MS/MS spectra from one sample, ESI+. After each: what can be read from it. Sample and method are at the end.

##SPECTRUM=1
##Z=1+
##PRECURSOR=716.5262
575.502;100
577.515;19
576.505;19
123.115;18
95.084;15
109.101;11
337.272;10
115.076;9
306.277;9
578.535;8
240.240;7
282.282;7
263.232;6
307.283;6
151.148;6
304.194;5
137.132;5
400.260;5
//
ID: Composition C39H75NO8P+; not identified further. Estimated probability 0.95. Retention time: 6.7 min.
Peaks: 95.084 C7H11+; 109.101 C8H13+; 115.076 C6H11O2+; 137.132 C10H17+; 151.148 C11H19+; 306.277 C20H36NO+; 337.272 C21H37O3+; 400.260 C21H39NO4P+; 575.502 C37H67O4+

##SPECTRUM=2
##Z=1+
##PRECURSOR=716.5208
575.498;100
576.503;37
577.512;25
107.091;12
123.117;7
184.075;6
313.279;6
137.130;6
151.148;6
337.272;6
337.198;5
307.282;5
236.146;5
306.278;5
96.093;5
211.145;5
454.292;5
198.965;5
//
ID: Composition C39H75NO8P+; not identified further. Likely class: Glycerophospholipids. Estimated probability 0.98. Retention time: 6.7 min.
Peaks: 123.117 C9H15+; 151.148 C11H19+; 198.965 C3H4O8P+; 211.145 C9H24O3P+; 306.278 C20H36NO+; 337.198 C26H25+; 337.272 C21H37O3+; 454.292 C21H45NO7P+

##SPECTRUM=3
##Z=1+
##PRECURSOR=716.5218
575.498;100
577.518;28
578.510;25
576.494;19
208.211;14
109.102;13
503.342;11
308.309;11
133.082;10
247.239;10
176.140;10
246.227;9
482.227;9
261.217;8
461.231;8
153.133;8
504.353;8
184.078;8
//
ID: Composition C39H75NO8P+; not identified further. Estimated probability 0.95. Retention time: 6.5 min.
Peaks: 109.102 C8H13+; 461.231 C22H38O8P+; 577.518 C37H69O4+

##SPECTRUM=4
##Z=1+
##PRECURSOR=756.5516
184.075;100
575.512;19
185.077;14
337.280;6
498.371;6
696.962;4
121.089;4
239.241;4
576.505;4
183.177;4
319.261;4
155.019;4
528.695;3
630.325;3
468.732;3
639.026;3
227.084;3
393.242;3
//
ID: phosphatidylcholine; PC 34:3; C42H78NO8P; [M+H]+. Retention time: 5.8 min.
Peaks: 184.075 C12H10NO+; 498.371 C28H53NO4P+

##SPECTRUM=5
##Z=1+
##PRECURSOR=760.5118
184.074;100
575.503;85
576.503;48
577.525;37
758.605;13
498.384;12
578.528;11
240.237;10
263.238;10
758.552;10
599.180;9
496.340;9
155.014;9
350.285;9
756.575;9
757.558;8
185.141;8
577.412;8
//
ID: Fragments are those of a phosphatidylserine. Mass fits PS 34:2, C40H74NO10P, as [M+H]+. Retention time: 5.9 min.
Peaks: 263.238 C18H31O+; 350.285 C25H36N+; 496.340 C24H51NO7P+; 575.503 C37H67O4+; 577.412 C34H57O7+

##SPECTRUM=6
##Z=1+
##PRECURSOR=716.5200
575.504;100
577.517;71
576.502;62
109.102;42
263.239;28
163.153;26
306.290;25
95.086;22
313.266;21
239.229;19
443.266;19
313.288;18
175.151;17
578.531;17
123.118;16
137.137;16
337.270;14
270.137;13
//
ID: Lipid: PE 34:2 (C39H74NO8P, [M+H]+). Retention time: 6.7 min.
Peaks: 95.086 C7H11+; 109.102 C8H13+; 263.239 C18H31O+; 313.288 C23H37+; 575.504 C37H67O4+; 577.517 C37H69O4+

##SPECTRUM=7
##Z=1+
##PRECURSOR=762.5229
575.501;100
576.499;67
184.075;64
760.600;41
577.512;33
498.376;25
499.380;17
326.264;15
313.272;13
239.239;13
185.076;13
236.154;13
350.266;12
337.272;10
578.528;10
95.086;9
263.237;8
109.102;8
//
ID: PS 34:1, C40H76NO10P, [M+H]+; phosphatidylserine by its class-specific fragments. Retention time: 6.4 min.
Peaks: 95.086 C7H11+; 109.102 C8H13+; 239.239 C16H31O+; 263.237 C18H31O+; 313.272 C19H37O3+; 337.272 C21H37O3+; 498.376 C28H52NO6+; 575.501 C37H67O4+; 576.499 C36H66NO4+; 578.528 C33H73NO4P+

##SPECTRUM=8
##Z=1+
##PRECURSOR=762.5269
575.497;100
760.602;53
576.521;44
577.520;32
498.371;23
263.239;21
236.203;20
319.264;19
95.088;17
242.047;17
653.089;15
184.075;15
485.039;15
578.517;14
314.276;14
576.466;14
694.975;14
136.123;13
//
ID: [M+H]+ of PS 34:1, C40H76NO10P (rule-based lipid annotation). Retention time: 5.7 min.
Peaks: 242.047 C13H8NO4+; 263.239 C18H31O+; 319.264 C21H35O2+; 498.371 C28H53NO4P+; 576.521 C33H70NO6+; 577.520 C37H69O4+; 578.517 C36H68NO4+

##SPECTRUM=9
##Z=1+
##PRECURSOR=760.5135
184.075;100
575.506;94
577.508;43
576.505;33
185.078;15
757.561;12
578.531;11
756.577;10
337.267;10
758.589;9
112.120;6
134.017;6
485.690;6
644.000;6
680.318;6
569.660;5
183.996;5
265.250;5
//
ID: Level 3: PS 34:2 | C40H74NO10P | [M+H]+. Retention time: 5.9 min.
Peaks: 575.506 C37H67O4+

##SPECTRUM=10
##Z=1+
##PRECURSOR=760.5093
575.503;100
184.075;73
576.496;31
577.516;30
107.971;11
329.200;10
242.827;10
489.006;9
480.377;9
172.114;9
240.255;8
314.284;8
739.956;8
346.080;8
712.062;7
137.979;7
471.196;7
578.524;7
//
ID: phosphatidylserine; PS 34:2; C40H74NO10P; [M+H]+. Retention time: 5.6 min.
Peaks: 314.284 C22H36N+; 480.377 C25H55NO5P+; 575.503 C37H67O4+; 576.496 C36H66NO4+; 577.516 C37H69O4+

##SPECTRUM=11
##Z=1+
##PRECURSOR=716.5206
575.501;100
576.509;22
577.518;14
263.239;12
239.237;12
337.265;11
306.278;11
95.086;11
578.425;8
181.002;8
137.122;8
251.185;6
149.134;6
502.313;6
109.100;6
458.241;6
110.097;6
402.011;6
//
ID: Level 3: PE 34:2 | C39H74NO8P | [M+H]+. Retention time: 6.7 min.
Peaks: 95.086 C7H11+; 109.100 C8H13+; 110.097 C7H12N+; 239.237 C16H31O+; 251.185 C12H27O5+; 306.278 C20H36NO+; 575.501 C37H67O4+; 576.509 C33H71NO4P+; 577.518 C37H69O4+

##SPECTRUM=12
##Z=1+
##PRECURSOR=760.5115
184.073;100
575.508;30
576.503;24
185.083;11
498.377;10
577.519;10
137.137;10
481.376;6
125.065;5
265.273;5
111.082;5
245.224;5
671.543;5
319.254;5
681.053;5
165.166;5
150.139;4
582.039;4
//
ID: Level 3: PS 34:2 | C40H74NO10P | [M+H]+. Sum composition; the individual chains are not resolved. Retention time: 5.8 min.
Peaks: 498.377 C28H52NO6+; 577.519 C37H69O4+

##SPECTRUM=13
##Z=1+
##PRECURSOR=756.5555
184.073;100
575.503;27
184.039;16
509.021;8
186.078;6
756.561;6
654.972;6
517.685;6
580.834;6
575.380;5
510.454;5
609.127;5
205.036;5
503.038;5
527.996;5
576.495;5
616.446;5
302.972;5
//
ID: Level 3: PC 34:3 | C42H78NO8P | [M+H]+. Retention time: 5.6 min.
Peaks: 184.039 C11H6NO2+; 184.073 C5H15NO4P+; 510.454 C31H60NO4+; 575.503 C37H67O4+; 756.561 precursor

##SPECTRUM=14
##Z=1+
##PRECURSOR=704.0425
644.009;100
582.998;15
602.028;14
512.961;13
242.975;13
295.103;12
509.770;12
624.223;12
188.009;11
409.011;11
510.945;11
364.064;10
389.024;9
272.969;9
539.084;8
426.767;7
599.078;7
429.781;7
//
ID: Formula only (level 4): C19H21ClF3N3O20, [M+H]+. Retention time: 4.2 min.
Peaks: 599.078 C17H22F3N2O18+

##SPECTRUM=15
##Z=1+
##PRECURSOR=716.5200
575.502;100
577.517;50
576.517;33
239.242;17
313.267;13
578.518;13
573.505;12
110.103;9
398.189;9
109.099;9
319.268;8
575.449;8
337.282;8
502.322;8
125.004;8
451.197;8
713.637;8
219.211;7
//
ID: Fragments are those of a phosphatidylethanolamine. Mass fits PE 34:2, C39H74NO8P, as [M+H]+. Retention time: 6.6 min.
Peaks: 219.211 C16H27+; 575.502 C37H67O4+; 577.517 C37H69O4+

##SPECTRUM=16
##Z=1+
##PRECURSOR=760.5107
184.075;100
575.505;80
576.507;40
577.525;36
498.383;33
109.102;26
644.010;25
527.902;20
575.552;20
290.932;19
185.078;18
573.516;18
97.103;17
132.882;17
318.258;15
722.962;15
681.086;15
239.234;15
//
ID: Lipid: PS 34:2 (C40H74NO10P, [M+H]+). Retention time: 5.6 min.
Peaks: 109.102 C8H13+; 575.505 C37H67O4+

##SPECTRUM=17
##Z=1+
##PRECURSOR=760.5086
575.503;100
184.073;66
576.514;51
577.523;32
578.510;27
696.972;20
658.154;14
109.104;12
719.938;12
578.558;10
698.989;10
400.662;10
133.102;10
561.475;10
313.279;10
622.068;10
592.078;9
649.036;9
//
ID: phosphatidylserine; PS 34:2; C40H74NO10P; [M+H]+. Retention time: 5.5 min.
Peaks: 133.102 C10H13+; 575.503 C37H67O4+; 576.514 C33H71NO4P+; 577.523 C37H69O4+

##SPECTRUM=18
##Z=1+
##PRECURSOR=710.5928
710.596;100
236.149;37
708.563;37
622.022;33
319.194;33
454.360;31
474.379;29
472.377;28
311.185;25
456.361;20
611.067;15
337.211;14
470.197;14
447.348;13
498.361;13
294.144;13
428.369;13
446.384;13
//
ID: [M+H]+ of DGTS 32:1, C42H79NO7 (rule-based lipid annotation). Retention time: 6.8 min.
Peaks: 236.149 C10H22NO5+; 311.185 C17H27O5+; 446.384 C25H52NO5+; 474.379 C26H52NO6+; 710.596 precursor

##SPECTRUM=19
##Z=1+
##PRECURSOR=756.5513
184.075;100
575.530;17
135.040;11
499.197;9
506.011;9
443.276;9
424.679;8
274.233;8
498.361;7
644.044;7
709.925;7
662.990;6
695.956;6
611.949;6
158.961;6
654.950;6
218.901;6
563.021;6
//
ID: Lipid: PC 34:3 (C42H78NO8P, [M+H]+). Retention time: 5.5 min.
Peaks: 184.075 C12H10NO+; 443.276 C20H44O8P+

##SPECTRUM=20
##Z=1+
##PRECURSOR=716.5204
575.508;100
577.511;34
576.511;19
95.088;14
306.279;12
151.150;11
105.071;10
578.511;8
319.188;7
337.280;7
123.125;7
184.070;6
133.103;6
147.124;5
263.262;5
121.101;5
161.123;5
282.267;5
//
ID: Composition C39H75NO8P+; not identified further. Estimated probability 0.99. Retention time: 6.8 min.
Peaks: 121.101 C9H13+; 306.279 C20H36NO+; 319.188 C19H27O4+; 575.508 C37H67O4+; 578.511 C36H68NO4+

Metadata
Mass spectrometer: maXis
Sample: method: reverse phase C18, ESI positive, maXis Q-TOF; run type: blank
Dataset: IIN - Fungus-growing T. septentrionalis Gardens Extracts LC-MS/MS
